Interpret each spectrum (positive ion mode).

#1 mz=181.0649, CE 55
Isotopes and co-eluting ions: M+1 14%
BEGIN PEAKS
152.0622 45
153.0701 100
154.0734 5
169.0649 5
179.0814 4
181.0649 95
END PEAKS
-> The ion is C13H9O+. Confidence 1.00. Elutes at 0.2 min.
Annotated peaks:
- 152.0622 C12H8+•
- 153.0701 C12H9+ loss of CO
- 181.0649 C13H9O+ precursor

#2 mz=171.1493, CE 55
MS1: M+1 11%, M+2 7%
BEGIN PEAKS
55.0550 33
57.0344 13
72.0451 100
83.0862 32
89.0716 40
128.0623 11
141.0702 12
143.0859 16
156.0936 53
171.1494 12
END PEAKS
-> Ion C9H19N2O+, likely [M+H]+ of C9H18N2O; structure open. Confidence 0.91. Elutes at 0.4 min.
Structure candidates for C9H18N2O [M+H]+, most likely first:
- 3-Cyclohexyl-1,1-dimethylurea, CN(C)C(=O)NC1CCCCC1 19%
- none of these 81%
Annotated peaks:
- 55.0550 C4H7+
- 57.0344 C3H5O+
- 72.0451 C3H6NO+ loss of C6H13N
- 83.0862 C6H11+ loss of C3H8N2O
- 89.0716 C3H9N2O+ loss of C6H10
- 171.1494 C9H19N2O+ precursor

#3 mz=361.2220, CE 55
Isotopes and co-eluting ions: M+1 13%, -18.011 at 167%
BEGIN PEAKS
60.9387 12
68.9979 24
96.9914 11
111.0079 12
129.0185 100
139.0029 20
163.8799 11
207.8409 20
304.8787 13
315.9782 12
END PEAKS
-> [M+H]+ of C18H32O7: Tributyl citrate, CCCCOC(=O)CC(O)(CC(=O)OCCCC)C(=O)OCCCC, or an isomer much like it. Class: Carboxylic acids and derivatives. Confidence 0.98. Elutes at 0.3 min.
Structure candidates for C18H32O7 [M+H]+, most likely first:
- Tributyl citrate, CCCCOC(=O)CC(O)(CC(=O)OCCCC)C(=O)OCCCC 47%
- tris(2-methylpropyl) 2-hydroxypropane-1,2,3-tricarboxylate, CC(C)COC(=O)CC(O)(CC(=O)OCC(C)C)C(=O)OCC(C)C 8%
- none of these 45%
Annotated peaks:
- 68.9979 C3HO2+
- 111.0079 C5H3O3+
- 129.0185 C5H5O4+

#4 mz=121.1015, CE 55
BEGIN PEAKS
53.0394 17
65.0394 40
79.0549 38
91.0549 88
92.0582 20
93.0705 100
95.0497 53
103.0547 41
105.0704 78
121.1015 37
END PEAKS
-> The ion is C9H13+. Confidence 1.00. Elutes at 0.2 min.
Annotated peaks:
- 53.0394 C4H5+ loss of C5H8
- 65.0394 C5H5+ loss of C4H8
- 79.0549 C6H7+ loss of C3H6
- 91.0549 C7H7+ loss of C2H6
- 93.0705 C7H9+ loss of C2H4
- 105.0704 C8H9+ loss of CH4
- 121.1015 C9H13+ precursor

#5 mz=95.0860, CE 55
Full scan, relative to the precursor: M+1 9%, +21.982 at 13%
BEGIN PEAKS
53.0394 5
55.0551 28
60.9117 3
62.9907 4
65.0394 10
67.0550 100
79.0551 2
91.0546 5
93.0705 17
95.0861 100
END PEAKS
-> The ion is C7H11+. Confidence 1.00. Elutes at 0.2 min.
Annotated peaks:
- 53.0394 C4H5+ loss of C3H6
- 55.0551 C4H7+ loss of C3H4
- 65.0394 C5H5+ loss of C2H6
- 67.0550 C5H7+ loss of C2H4
- 95.0861 C7H11+ precursor

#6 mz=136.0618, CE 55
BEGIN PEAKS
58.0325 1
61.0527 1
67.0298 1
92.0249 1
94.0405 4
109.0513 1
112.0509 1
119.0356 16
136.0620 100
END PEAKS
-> The ion is C5H6N5+. Class: Imidazopyrimidines. Confidence 1.00. Elutes at 0.9 min.
Annotated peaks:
- 92.0249 C4H2N3+ loss of CH4N2
- 94.0405 C4H4N3+ loss of CH2N2
- 109.0513 C4H5N4+ loss of HCN
- 119.0356 C5H3N4+ loss of NH3
- 136.0620 C5H6N5+ precursor

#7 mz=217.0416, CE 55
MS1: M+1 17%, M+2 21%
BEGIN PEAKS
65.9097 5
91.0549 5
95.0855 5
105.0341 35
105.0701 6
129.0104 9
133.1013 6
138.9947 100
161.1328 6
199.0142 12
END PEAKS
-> Ion C13H10ClO+, likely [M+H]+ of C13H9ClO; structure open. Class: Benzene and substituted derivatives. Confidence 0.97. Elutes at 0.3 min.
Structure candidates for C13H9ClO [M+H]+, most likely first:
- 4-Chlorobenzophenone, O=C(c1ccccc1)c1ccc(Cl)cc1 27%
- (3-chlorophenyl)-phenylmethanone, O=C(c1ccccc1)c1cccc(Cl)c1 10%
- 2-Chlorobenzophenone, O=C(c1ccccc1)c1ccccc1Cl 9%
- none of these 54%
Annotated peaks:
- 91.0549 C7H7+
- 105.0341 C7H5O+
- 129.0104 C6H6ClO+ loss of C7H4
- 138.9947 C7H4ClO+ loss of C6H6

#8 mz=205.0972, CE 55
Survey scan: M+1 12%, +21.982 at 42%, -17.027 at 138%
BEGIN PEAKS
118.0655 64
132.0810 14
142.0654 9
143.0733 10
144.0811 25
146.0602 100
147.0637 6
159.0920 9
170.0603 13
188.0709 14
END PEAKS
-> [M+H]+ of Tryptophan (C11H12N2O2); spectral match. NC(Cc1c[nH]c2ccccc12)C(=O)O. (Organoheterocyclic compounds / Indoles and derivatives). Elutes at 1.0 min.
Annotated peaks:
- 118.0655 C8H8N+ (*c1c[nH]c2ccccc12)
- 132.0810 C9H10N+ (*Cc1c[nH]c2ccccc12)
- 142.0654 C10H8N+ loss of CH5NO2
- 143.0733 C10H9N+•
- 144.0811 C10H10N+ loss of CH3NO2
- 146.0602 C9H8NO+ loss of C2H5NO
- 159.0920 C10H11N2+ tryptophan immonium
- 170.0603 C11H8NO+ loss of H2O + NH3
- 188.0709 C11H10NO2+ loss of NH3

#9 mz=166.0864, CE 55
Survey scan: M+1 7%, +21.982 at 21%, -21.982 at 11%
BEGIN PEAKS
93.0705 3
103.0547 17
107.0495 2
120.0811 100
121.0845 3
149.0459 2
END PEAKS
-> Level 2: Phenylalanine | C9H11NO2 | [M+H]+ | NC(Cc1ccccc1)C(=O)O. Class: Organic acids and derivatives / Carboxylic acids and derivatives. Elutes at 1.0 min.
Annotated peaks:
- 93.0705 C7H9+ loss of C2H3NO2
- 103.0547 C8H7+ loss of CH5NO2
- 107.0495 C7H7O+ loss of C2H5NO
- 120.0811 C8H10N+ loss of CH2O2

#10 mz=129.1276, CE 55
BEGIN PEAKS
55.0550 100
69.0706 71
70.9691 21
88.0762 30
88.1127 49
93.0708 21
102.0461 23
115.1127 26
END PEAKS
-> Ion C8H17O+, likely [M+H]+ of C8H16O; structure open. Confidence 0.94. Elutes at 0.4 min.
Annotated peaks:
- 55.0550 C4H7+ loss of C4H10O
- 69.0706 C5H9+ loss of C3H8O
- 115.1127 C7H15O+ loss of CH2

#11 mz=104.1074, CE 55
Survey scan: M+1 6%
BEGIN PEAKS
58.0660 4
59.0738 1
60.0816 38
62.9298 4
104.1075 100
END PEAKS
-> [M]+ of C5H14NO: Choline, C[N+](C)(C)CCO. Class: Organonitrogen compounds. Confidence 0.93. Elutes at 0.8 min.
Structure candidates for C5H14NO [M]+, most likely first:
- Choline, C[N+](C)(C)CCO 93%
- none of these 7%
Annotated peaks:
- 58.0660 C3H8N+ dimethyliminium
- 60.0816 C3H10N+ protonated trimethylamine
- 104.1075 C5H14NO+ precursor

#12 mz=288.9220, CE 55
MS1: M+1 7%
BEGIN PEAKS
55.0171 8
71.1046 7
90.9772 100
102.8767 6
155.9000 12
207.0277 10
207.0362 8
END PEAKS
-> Unknown. Elutes at 0.8 min.

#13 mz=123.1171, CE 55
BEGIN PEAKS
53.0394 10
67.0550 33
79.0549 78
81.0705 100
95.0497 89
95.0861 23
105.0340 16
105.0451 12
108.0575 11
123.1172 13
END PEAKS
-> The ion is C9H15+. Confidence 0.98. Elutes at 0.3 min.
Annotated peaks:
- 53.0394 C4H5+ loss of C5H10
- 67.0550 C5H7+ loss of C4H8
- 79.0549 C6H7+ loss of C3H8
- 81.0705 C6H9+ loss of C3H6
- 95.0861 C7H11+ loss of C2H4
- 123.1172 C9H15+ precursor

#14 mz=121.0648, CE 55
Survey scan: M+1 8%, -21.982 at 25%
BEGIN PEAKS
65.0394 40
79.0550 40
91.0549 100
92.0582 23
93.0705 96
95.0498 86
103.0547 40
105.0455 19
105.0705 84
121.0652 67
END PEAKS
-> The ion is C8H9O+. Class: Benzene and substituted derivatives. Confidence 1.00. Elutes at 0.0 min.
Annotated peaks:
- 65.0394 C5H5+ loss of C3H4O
- 79.0550 C6H7+ loss of C2H2O
- 91.0549 C7H7+ loss of CH2O
- 93.0705 C7H9+ loss of CO
- 95.0498 C6H7O+ loss of C2H2
- 103.0547 C8H7+ loss of H2O
- 121.0652 C8H9O+ precursor

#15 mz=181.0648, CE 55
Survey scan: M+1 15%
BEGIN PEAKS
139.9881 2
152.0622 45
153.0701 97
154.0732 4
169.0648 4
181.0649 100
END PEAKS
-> Ion C13H9O+, likely [M+H]+ of C13H8O; structure open. Confidence 0.83. Elutes at 0.9 min.
Structure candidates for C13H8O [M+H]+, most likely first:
- Fluorenone, O=C1c2ccccc2-c2ccccc21 44%
- Phenalen-1-one, O=C1C=Cc2cccc3cccc1c23 9%
- 2-phenylbicyclo[4.1.0]hepta-1(6),2,4-trien-7-one, O=c1c2cccc(-c3ccccc3)c12 3%
- none of these 44%
Annotated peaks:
- 152.0622 C12H8+•
- 153.0701 C12H9+ loss of CO
- 181.0649 C13H9O+ precursor

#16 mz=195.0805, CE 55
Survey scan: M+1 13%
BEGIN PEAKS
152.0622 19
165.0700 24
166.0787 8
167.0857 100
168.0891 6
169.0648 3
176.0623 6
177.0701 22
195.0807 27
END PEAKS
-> The ion is C14H11O+. Confidence 1.00. Elutes at 0.2 min.
Annotated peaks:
- 152.0622 C12H8+•
- 165.0700 C13H9+ loss of CH2O
- 167.0857 C13H11+ loss of CO
- 177.0701 C14H9+ loss of H2O
- 195.0807 C14H11O+ precursor

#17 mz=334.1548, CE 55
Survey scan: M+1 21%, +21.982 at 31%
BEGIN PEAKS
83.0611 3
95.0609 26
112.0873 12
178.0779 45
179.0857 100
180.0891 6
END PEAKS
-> Ion C20H20N3O2+, likely [M+H]+ of C20H19N3O2; structure open. Class: Fluorenes. Confidence 0.99. Elutes at 1.0 min.
Structure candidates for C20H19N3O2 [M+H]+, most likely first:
- O=C(NCCc1cnc[nH]1)OCC1c2ccccc2-c2ccccc21 30%
- none of these 70%
Annotated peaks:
- 95.0609 C5H7N2+
- 112.0873 C5H10N3+
- 178.0779 C14H10+•
- 179.0857 C14H11+

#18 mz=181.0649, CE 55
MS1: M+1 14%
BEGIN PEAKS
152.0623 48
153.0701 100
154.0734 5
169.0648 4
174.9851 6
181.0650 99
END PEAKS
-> The ion is C13H9O+. Confidence 1.00. Elutes at 0.7 min.
Annotated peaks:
- 152.0623 C12H8+•
- 153.0701 C12H9+ loss of CO
- 181.0650 C13H9O+ precursor

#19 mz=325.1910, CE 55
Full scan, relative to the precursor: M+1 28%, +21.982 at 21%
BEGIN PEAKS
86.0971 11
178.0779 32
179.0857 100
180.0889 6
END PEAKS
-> The ion is C20H25N2O2+. Class: Fluorenes. Confidence 1.00. Elutes at 1.0 min.
Annotated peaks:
- 86.0971 C5H12N+
- 178.0779 C14H10+•
- 179.0857 C14H11+

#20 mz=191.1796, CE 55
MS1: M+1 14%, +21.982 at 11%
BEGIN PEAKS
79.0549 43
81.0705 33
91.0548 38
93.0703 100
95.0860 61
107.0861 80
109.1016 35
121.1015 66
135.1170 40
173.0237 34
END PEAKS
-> The ion is C14H23+. Confidence 1.00. Elutes at 0.3 min.
Annotated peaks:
- 79.0549 C6H7+
- 81.0705 C6H9+
- 91.0548 C7H7+
- 93.0703 C7H9+ loss of C7H14
- 95.0860 C7H11+ loss of C7H12
- 107.0861 C8H11+ loss of C6H12
- 109.1016 C8H13+ loss of C6H10
- 121.1015 C9H13+ loss of C5H10
- 135.1170 C10H15+ loss of C4H8

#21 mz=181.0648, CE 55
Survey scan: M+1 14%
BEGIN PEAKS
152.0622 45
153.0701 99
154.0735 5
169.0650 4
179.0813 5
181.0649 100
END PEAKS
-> The ion is C13H9O+. Confidence 1.00. Elutes at 0.4 min.
Annotated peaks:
- 152.0622 C12H8+•
- 153.0701 C12H9+ loss of CO
- 181.0649 C13H9O+ precursor

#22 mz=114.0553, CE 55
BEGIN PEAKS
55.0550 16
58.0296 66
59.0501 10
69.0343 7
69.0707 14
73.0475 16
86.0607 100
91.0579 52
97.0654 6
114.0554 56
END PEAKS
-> The ion is C5H8NO2+. Confidence 0.98. Elutes at 0.5 min.
Structure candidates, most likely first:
- 4-(methylamino)-4-oxobutanoic acid, CNC(=O)CCC(=O)O as [M+H-H2O]+ 18%
- N-Methylsuccinimide, CN1C(=O)CCC1=O as [M+H]+ 6%
- none of these 76%
Annotated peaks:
- 55.0550 C4H7+ loss of CHNO2
- 58.0296 C2H4NO+ loss of C3H4O
- 59.0501 C3H7O+ loss of C2HNO
- 69.0343 C4H5O+ loss of CH3NO
- 86.0607 C4H8NO+ loss of CO
- 114.0554 C5H8NO2+ precursor

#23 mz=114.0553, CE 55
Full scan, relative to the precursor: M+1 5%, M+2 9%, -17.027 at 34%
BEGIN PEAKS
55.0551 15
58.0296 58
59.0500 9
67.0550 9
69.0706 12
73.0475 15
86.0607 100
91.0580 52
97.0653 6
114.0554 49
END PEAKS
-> The ion is C5H8NO2+. Confidence 0.98. Elutes at 0.3 min.
Structure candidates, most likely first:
- 4-(methylamino)-4-oxobutanoic acid, CNC(=O)CCC(=O)O as [M+H-H2O]+ 18%
- N-Methylsuccinimide, CN1C(=O)CCC1=O as [M+H]+ 6%
- none of these 76%
Annotated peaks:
- 55.0551 C4H7+ loss of CHNO2
- 58.0296 C2H4NO+ loss of C3H4O
- 59.0500 C3H7O+ loss of C2HNO
- 86.0607 C4H8NO+ loss of CO
- 114.0554 C5H8NO2+ precursor

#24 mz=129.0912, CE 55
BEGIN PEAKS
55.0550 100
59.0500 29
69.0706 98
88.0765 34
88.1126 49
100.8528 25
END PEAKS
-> Ion C7H13O2+, likely [M+H]+ of C7H12O2; structure open. Confidence 1.00. Elutes at 0.5 min.
Structure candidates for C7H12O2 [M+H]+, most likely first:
- Cyclohexanecarboxylic acid, O=C(O)C1CCCCC1 6%
- 5-propyloxolan-2-one, CCCC1CCC(=O)O1 4%
- none of these 90%
Annotated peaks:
- 55.0550 C4H7+ loss of C3H6O2
- 59.0500 C3H7O+ loss of C4H6O
- 69.0706 C5H9+ loss of C2H4O2

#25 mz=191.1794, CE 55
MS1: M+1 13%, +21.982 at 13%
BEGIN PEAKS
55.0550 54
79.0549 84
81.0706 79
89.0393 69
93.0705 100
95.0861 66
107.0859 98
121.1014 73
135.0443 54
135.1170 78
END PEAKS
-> The ion is C14H23+. Confidence 1.00. Elutes at 0.1 min.
Annotated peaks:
- 55.0550 C4H7+
- 79.0549 C6H7+
- 81.0706 C6H9+
- 93.0705 C7H9+ loss of C7H14
- 95.0861 C7H11+ loss of C7H12
- 107.0859 C8H11+ loss of C6H12
- 121.1014 C9H13+ loss of C5H10
- 135.1170 C10H15+ loss of C4H8

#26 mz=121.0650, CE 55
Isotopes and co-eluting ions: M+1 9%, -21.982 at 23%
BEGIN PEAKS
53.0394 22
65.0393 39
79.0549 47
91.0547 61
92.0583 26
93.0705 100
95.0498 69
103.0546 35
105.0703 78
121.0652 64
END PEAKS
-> The ion is C8H9O+. Class: Benzene and substituted derivatives. Confidence 1.00. Elutes at 0.4 min.
Annotated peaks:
- 53.0394 C4H5+ loss of C4H4O
- 65.0393 C5H5+ loss of C3H4O
- 79.0549 C6H7+ loss of C2H2O
- 91.0547 C7H7+ loss of CH2O
- 93.0705 C7H9+ loss of CO
- 95.0498 C6H7O+ loss of C2H2
- 103.0546 C8H7+ loss of H2O
- 121.0652 C8H9O+ precursor

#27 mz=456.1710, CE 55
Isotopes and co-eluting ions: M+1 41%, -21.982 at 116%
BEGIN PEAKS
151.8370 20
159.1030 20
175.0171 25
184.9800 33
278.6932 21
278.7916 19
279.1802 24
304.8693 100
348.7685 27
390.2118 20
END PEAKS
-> Not annotated. Elutes at 0.9 min.

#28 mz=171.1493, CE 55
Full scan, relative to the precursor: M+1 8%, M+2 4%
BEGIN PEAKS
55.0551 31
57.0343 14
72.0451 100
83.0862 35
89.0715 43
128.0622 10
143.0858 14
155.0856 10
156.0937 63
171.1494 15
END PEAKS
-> Ion C9H19N2O+, likely [M+H]+ of C9H18N2O; structure open. Confidence 0.91. Elutes at 0.0 min.
Structure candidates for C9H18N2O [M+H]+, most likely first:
- 3-Cyclohexyl-1,1-dimethylurea, CN(C)C(=O)NC1CCCCC1 24%
- none of these 76%
Annotated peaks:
- 55.0551 C4H7+
- 57.0343 C3H5O+
- 72.0451 C3H6NO+ loss of C6H13N
- 83.0862 C6H11+ loss of C3H8N2O
- 89.0715 C3H9N2O+ loss of C6H10
- 171.1494 C9H19N2O+ precursor

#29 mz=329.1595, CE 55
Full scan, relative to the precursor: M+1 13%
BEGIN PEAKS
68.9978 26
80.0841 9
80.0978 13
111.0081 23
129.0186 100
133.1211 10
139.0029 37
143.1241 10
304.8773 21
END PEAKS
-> The ion is C16H25O7+. Class: Carboxylic acids and derivatives. Confidence 0.99. Elutes at 0.3 min.
Structure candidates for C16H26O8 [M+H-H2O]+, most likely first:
- CCCCCCCCOC(=O)CC(O)(CC(=O)OC(C)=O)C(=O)O 10%
- CCCCOC(=O)CC(O)(CC(=O)OCCCC)C(=O)OC(C)=O 9%
- CCCCOC(=O)CC(O)(CC(=O)OC(C)=O)C(=O)OCCCC 9%
- 3-acetyloxycarbonyl-3-hydroxy-5-octoxy-5-oxopentanoic acid, CCCCCCCCOC(=O)CC(O)(CC(=O)O)C(=O)OC(C)=O 5%
- CCCCC(CC)COC(=O)CC(O)(CC(=O)OC(C)=O)C(=O)O 5%
- none of these 62%
Annotated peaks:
- 68.9978 C3HO2+
- 111.0081 C5H3O3+
- 129.0186 C5H5O4+

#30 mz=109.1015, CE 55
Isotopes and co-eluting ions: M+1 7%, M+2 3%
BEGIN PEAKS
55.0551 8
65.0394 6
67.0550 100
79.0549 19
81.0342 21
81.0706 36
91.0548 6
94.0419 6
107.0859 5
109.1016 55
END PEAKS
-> The ion is C8H13+. Confidence 1.00. Elutes at 0.3 min.
Annotated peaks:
- 55.0551 C4H7+ loss of C4H6
- 65.0394 C5H5+ loss of C3H8
- 67.0550 C5H7+ loss of C3H6
- 79.0549 C6H7+ loss of C2H6
- 81.0706 C6H9+ loss of C2H4
- 109.1016 C8H13+ precursor

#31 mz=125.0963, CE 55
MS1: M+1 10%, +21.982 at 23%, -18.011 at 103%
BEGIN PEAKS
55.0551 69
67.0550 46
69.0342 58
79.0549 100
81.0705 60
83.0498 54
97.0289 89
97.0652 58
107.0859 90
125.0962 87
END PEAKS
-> The ion is C8H13O+. Confidence 0.99. Elutes at 0.4 min.
Annotated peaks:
- 55.0551 C4H7+ loss of C4H6O
- 67.0550 C5H7+ loss of C3H6O
- 69.0342 C4H5O+ loss of C4H8
- 79.0549 C6H7+ loss of C2H6O
- 81.0705 C6H9+ loss of C2H4O
- 83.0498 C5H7O+ loss of C3H6
- 97.0652 C6H9O+ loss of C2H4
- 107.0859 C8H11+ loss of H2O
- 125.0962 C8H13O+ precursor

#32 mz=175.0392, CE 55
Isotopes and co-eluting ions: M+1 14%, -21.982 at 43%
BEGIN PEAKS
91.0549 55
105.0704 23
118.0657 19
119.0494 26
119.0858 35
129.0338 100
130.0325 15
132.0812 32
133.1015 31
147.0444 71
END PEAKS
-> The ion is C10H7O3+. Confidence 0.99. Elutes at 0.1 min.
Annotated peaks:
- 91.0549 C7H7+ loss of C3O3
- 119.0494 C8H7O+ loss of C2O2
- 129.0338 C9H5O+ loss of CH2O2
- 147.0444 C9H7O2+ loss of CO

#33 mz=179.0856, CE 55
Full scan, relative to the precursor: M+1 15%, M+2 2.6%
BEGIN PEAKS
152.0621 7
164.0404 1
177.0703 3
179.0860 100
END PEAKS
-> The ion is C14H11+. May be an in-source fragment. Confidence 1.00. Elutes at 0.3 min.
Annotated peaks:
- 152.0621 C12H8+•
- 179.0860 C14H11+ precursor

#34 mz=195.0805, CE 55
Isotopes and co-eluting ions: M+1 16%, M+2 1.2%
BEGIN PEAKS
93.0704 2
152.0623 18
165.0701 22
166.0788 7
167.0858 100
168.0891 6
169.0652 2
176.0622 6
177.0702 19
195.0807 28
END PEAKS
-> The ion is C14H11O+. Confidence 1.00. Elutes at 0.0 min.
Annotated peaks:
- 152.0623 C12H8+•
- 165.0701 C13H9+ loss of CH2O
- 167.0858 C13H11+ loss of CO
- 177.0702 C14H9+ loss of H2O
- 195.0807 C14H11O+ precursor

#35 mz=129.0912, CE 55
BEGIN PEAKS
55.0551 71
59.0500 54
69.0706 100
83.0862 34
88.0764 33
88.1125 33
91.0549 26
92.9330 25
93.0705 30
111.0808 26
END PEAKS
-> Ion C7H13O2+, likely [M+H]+ of C7H12O2; structure open. Confidence 0.94. Elutes at 0.1 min.
Structure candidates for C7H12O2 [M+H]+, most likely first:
- Cyclohexanecarboxylic acid, O=C(O)C1CCCCC1 6%
- 5-propyloxolan-2-one, CCCC1CCC(=O)O1 4%
- none of these 90%
Annotated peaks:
- 55.0551 C4H7+ loss of C3H6O2
- 59.0500 C3H7O+ loss of C4H6O
- 69.0706 C5H9+ loss of C2H4O2
- 83.0862 C6H11+ loss of CH2O2
- 93.0705 C7H9+ loss of 2 H2O
- 111.0808 C7H11O+ loss of H2O

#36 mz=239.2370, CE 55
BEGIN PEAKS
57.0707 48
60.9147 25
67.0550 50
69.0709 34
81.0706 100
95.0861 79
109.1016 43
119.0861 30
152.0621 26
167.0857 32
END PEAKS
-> The ion is C16H31O+. Confidence 0.98. Elutes at 0.1 min.
Annotated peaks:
- 57.0707 C4H9+
- 67.0550 C5H7+
- 69.0709 C5H9+
- 81.0706 C6H9+
- 95.0861 C7H11+
- 109.1016 C8H13+

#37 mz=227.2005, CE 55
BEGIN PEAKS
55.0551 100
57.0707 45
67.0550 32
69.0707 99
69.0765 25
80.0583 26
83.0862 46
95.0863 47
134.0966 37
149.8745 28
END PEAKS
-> The ion is C14H27O2+. Confidence 0.95. Elutes at 0.1 min.
Structure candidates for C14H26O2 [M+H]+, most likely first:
- 9E-Dodecenyl acetate, CCC=CCCCCCCCCOC(C)=O 8%
- Citronellyl isobutyrate, CC(C)=CCCC(C)CCOC(=O)C(C)C 7%
- 3,7-Dimethyloct-6-enyl butyrate, CCCC(=O)OCCC(C)CCC=C(C)C 5%
- 8E-Dodecenyl acetate, CCCC=CCCCCCCCOC(C)=O 4%
- none of these 76%
Annotated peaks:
- 55.0551 C4H7+
- 57.0707 C4H9+
- 67.0550 C5H7+
- 69.0707 C5H9+
- 83.0862 C6H11+
- 95.0863 C7H11+

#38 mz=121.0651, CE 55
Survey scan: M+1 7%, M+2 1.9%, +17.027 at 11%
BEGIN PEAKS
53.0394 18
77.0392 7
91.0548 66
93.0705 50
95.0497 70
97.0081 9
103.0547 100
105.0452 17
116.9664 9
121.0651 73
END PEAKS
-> The ion is C8H9O+. Class: Benzene and substituted derivatives. Confidence 0.99. Elutes at 0.8 min.
Annotated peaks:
- 53.0394 C4H5+ loss of C4H4O
- 77.0392 C6H5+ loss of C2H4O
- 91.0548 C7H7+ loss of CH2O
- 93.0705 C7H9+ loss of CO
- 95.0497 C6H7O+ loss of C2H2
- 103.0547 C8H7+ loss of H2O
- 121.0651 C8H9O+ precursor

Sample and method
Source: Bacteroides thetaiotaomicron
Instrument: Thermo Q-Exactive HF
Study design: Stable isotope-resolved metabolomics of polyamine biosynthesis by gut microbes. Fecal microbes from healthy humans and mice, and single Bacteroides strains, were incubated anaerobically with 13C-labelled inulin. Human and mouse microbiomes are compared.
Time: 24 h
Strain: ATCC 29148
Material: microbial cells
Method: Fmoc-derivatization-LC-HRMS
Treatment: 13C-labelled inulin tracer
Data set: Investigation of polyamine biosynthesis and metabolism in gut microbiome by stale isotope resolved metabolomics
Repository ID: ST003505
